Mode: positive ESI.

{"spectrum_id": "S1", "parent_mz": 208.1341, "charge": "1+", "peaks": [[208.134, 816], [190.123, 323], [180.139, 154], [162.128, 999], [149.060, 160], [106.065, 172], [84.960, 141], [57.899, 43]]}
Ion formula C12H18NO2+; adduct and structure open. Class: Pyridines and derivatives. Eluted at 1.9 min.
Peak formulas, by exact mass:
- 106.065 = C7H8N+ (loss of C5H10O2)
- 149.060 = C9H9O2+ (loss of C3H9N)
- 162.128 = C11H16N+ (loss of CH2O2)
- 180.139 = C11H18NO+ (loss of CO)
- 190.123 = C12H16NO+ (loss of H2O)
- 208.134 = C12H18NO2+ (precursor)

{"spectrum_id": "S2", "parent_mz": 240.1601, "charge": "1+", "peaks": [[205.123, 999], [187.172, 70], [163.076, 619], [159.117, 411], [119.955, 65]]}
Ion formula C13H22NO3+; adduct and structure open. Eluted at 2.4 min.
Peak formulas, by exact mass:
- 159.117 = C12H15+ (loss of CH7NO3)
- 163.076 = C10H11O2+ (loss of C3H11NO)
- 205.123 = C13H17O2+ (loss of H2O + NH3)

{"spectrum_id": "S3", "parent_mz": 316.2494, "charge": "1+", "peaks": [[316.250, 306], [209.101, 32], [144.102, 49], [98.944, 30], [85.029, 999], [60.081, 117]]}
Ion formula C17H34NO4+; adduct and structure open. Class: Fatty Acyls. Eluted at 3.3 min.
Peak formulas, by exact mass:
- 60.081 = C3H10N+
- 85.029 = C4H5O2+
- 144.102 = C7H14NO2+ (loss of C10H20O2)
- 316.250 = C17H34NO4+ (precursor)

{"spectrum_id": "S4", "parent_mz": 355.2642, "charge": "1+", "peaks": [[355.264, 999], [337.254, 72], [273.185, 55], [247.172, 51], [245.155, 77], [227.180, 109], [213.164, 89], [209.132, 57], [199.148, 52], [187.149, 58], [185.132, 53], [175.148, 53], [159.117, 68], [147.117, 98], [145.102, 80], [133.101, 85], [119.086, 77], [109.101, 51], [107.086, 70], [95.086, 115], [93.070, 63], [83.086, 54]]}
Ion formula C24H35O2+; adduct and structure open. Class: Steroids and steroid derivatives. Eluted at 3.6 min.
Peak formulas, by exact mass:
- 83.086 = C6H11+
- 93.070 = C7H9+
- 95.086 = C7H11+
- 107.086 = C8H11+
- 109.101 = C8H13+
- 119.086 = C9H11+
- 133.101 = C10H13+
- 145.102 = C11H13+
- 147.117 = C11H15+
- 159.117 = C12H15+ (loss of C12H20O2)
- 175.148 = C13H19+ (loss of C11H16O2)
- 185.132 = C14H17+ (loss of C10H18O2)
- 187.149 = C14H19+ (loss of C10H16O2)
- 199.148 = C15H19+ (loss of C9H16O2)
- 213.164 = C16H21+ (loss of C8H14O2)
- 227.180 = C17H23+ (loss of C7H12O2)
- 245.155 = C16H21O2+ (loss of C8H14)
- 273.185 = C18H25O2+ (loss of C6H10)
- 337.254 = C24H33O+ (loss of H2O)
- 355.264 = C24H35O2+ (precursor)

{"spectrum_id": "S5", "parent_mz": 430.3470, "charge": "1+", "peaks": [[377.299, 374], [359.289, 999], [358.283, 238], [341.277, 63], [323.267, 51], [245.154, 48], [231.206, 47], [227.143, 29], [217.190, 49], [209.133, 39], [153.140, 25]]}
Not annotated. Eluted at 3.6 min.

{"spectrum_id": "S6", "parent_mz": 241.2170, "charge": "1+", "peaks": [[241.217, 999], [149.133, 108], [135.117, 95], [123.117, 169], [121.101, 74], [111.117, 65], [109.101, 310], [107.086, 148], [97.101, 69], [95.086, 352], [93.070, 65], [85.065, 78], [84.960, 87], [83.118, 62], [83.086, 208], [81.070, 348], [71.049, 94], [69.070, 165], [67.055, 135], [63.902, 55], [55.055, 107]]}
Ion formula C15H29O2+; adduct and structure open. Eluted at 5.3 min.
Peak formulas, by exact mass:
- 55.055 = C4H7+ (loss of C11H22O2)
- 67.055 = C5H7+ (loss of C10H22O2)
- 69.070 = C5H9+ (loss of C10H20O2)
- 71.049 = C4H7O+ (loss of C11H22O)
- 81.070 = C6H9+ (loss of C9H20O2)
- 83.086 = C6H11+ (loss of C9H18O2)
- 85.065 = C5H9O+ (loss of C10H20O)
- 93.070 = C7H9+ (loss of C8H20O2)
- 95.086 = C7H11+ (loss of C8H18O2)
- 97.101 = C7H13+ (loss of C8H16O2)
- 107.086 = C8H11+ (loss of C7H18O2)
- 109.101 = C8H13+ (loss of C7H16O2)
- 111.117 = C8H15+ (loss of C7H14O2)
- 121.101 = C9H13+ (loss of C6H16O2)
- 123.117 = C9H15+ (loss of C6H14O2)
- 241.217 = C15H29O2+ (precursor)

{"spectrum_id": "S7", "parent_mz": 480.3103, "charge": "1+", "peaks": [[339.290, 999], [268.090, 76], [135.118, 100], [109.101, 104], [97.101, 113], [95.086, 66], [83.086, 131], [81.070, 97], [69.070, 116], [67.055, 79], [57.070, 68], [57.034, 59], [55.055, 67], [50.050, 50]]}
lysophosphatidylethanolamine; LPE 18:1; C23H46NO7P; [M+H]+. The chain is known only by its carbons and double bonds. Eluted at 5.3 min.
Peak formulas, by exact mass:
- 55.055 = C4H7+
- 57.034 = C3H5O+
- 57.070 = C4H9+
- 67.055 = C5H7+
- 69.070 = C5H9+
- 81.070 = C6H9+
- 83.086 = C6H11+
- 95.086 = C7H11+
- 97.101 = C7H13+
- 109.101 = C8H13+
- 135.118 = C10H15+
- 339.290 = C21H39O3+ (loss of C2H8NO4P)

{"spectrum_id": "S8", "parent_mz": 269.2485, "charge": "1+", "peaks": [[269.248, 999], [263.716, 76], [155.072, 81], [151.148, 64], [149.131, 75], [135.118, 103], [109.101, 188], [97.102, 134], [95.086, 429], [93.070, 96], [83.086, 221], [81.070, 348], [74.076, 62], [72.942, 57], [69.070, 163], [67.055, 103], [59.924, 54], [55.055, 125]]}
Ion formula C17H33O2+; adduct and structure open. Eluted at 6.0 min.
Peak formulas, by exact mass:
- 55.055 = C4H7+
- 67.055 = C5H7+
- 69.070 = C5H9+
- 81.070 = C6H9+ (loss of C11H24O2)
- 83.086 = C6H11+ (loss of C11H22O2)
- 93.070 = C7H9+ (loss of C10H24O2)
- 95.086 = C7H11+ (loss of C10H22O2)
- 97.102 = C7H13+ (loss of C10H20O2)
- 109.101 = C8H13+ (loss of C9H20O2)
- 135.118 = C10H15+ (loss of C7H18O2)
- 151.148 = C11H19+ (loss of C6H14O2)
- 269.248 = C17H33O2+ (precursor)

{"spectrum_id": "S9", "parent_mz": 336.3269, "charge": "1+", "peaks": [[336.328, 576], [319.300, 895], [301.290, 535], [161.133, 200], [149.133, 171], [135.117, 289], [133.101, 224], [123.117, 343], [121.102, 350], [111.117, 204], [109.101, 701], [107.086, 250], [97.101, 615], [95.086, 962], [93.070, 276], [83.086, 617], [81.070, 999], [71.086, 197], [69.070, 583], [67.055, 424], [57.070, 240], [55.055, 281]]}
Ion C22H42NO+, likely [M+H]+ of C22H41NO; structure open. Eluted at 6.4 min.
Peak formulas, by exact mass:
- 55.055 = C4H7+
- 57.070 = C4H9+
- 67.055 = C5H7+
- 69.070 = C5H9+
- 71.086 = C5H11+
- 81.070 = C6H9+
- 83.086 = C6H11+
- 93.070 = C7H9+
- 95.086 = C7H11+
- 97.101 = C7H13+
- 107.086 = C8H11+
- 109.101 = C8H13+
- 111.117 = C8H15+
- 121.102 = C9H13+
- 123.117 = C9H15+
- 133.101 = C10H13+
- 135.117 = C10H15+
- 149.133 = C11H17+ (loss of C11H25NO)
- 161.133 = C12H17+ (loss of C10H25NO)
- 301.290 = C22H37+ (loss of H2O + NH3)
- 319.300 = C22H39O+ (loss of NH3)
- 336.328 = C22H42NO+ (precursor)

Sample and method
Organism or sample type: Homo sapiens
MS platform: Q Exactive
Study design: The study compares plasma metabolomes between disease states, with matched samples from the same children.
Clinical group: Kawasaki disease, acute illness
Material: blood plasma
Method: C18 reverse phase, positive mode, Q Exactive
Extract: methanol-water 4:1
Study: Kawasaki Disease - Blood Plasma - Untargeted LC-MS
